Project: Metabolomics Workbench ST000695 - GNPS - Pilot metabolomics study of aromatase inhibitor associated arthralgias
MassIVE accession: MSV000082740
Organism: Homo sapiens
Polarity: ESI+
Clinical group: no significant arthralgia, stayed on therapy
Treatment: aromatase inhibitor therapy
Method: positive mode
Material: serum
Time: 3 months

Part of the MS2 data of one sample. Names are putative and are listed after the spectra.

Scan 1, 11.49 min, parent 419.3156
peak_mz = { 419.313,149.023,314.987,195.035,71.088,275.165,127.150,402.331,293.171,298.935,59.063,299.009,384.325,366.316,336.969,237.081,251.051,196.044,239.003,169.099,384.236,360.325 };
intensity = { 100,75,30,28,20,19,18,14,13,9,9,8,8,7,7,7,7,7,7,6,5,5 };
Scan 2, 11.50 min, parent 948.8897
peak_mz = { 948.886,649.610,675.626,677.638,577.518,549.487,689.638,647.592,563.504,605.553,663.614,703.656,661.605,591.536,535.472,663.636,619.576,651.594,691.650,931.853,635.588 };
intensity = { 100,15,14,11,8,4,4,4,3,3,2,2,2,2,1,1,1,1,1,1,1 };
ann = ["","","","","C37H69O4+","C35H65O4+","C44H83NO4+•","","C36H67O4+","C39H73O4+","","","C42H79NO4+•","C38H71O4+","C34H63O4+","","","C41H79O5+","","",""]
Scan 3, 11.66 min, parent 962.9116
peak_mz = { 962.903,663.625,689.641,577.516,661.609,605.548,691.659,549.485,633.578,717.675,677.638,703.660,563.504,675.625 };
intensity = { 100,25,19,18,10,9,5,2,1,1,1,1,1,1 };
ann = ["","","","","","","C45H87O4+","","","","","","",""]
Scan 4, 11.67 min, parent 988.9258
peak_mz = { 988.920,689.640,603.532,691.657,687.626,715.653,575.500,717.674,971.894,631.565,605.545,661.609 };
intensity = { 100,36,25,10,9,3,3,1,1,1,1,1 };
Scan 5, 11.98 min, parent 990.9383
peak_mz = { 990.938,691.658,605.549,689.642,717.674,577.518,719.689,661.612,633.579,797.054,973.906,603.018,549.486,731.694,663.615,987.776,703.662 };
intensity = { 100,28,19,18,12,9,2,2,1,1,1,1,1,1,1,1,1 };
ann = ["C63H124NO6+ precursor","","C39H73O4+","C45H85O4+","C47H89O4+","C37H69O4+","C47H91O4+","C43H81O4+","","","","","","","","",""]
Scan 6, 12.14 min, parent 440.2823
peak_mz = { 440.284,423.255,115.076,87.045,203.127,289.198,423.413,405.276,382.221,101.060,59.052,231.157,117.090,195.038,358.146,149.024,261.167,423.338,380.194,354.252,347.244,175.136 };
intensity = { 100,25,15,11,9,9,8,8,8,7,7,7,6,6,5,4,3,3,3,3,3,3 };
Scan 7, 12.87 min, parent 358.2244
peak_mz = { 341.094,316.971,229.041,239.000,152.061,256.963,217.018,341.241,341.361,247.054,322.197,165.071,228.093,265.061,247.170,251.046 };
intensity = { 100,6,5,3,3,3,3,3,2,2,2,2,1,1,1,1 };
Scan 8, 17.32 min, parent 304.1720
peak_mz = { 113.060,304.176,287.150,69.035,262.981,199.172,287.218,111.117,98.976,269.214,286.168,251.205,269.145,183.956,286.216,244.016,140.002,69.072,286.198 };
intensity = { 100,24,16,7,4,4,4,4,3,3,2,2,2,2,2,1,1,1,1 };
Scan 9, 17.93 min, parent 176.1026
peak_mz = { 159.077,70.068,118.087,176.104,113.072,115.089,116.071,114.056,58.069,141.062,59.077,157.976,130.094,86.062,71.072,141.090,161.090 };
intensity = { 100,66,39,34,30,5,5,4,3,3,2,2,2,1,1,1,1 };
ann = ["C6H11N2O3+ (NH3 lost)","","C5H12NO2+ (CH2N2O lost)","C6H14N3O3+ precursor","C5H9N2O+ (CH5NO2 lost)","","C5H10NO2+ (CH4N2O lost)","C5H8NO2+ (CH6N2O lost)","","","","","","","","",""]

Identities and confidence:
1 (419.3156): Unknown.
2 (948.8897): Precursor ion composition C60H118NO6+; no structure assigned.
3 (962.9116): Level 3: TG 58:1 | C61H116O6 | [M+NH4]+. Only the total of carbons and double bonds is known.
4 (988.9258): triacylglycerol; TG 60:2; C63H118O6; [M+NH4]+. Only the total of carbons and double bonds is known.
5 (990.9383): Lipid: TG 60:1 (C63H120O6, [M+NH4]+). Only the total of carbons and double bonds is known.
6 (440.2823): Unassigned.
7 (358.2244): No confident match or formula.
8 (304.1720): Not annotated.
9 (176.1026): Putatively Citrulline (C6H13N3O3, [M+H]+): NC(=O)NCCCC(N)C(=O)O. Compound class: Carboxylic acids and derivatives.
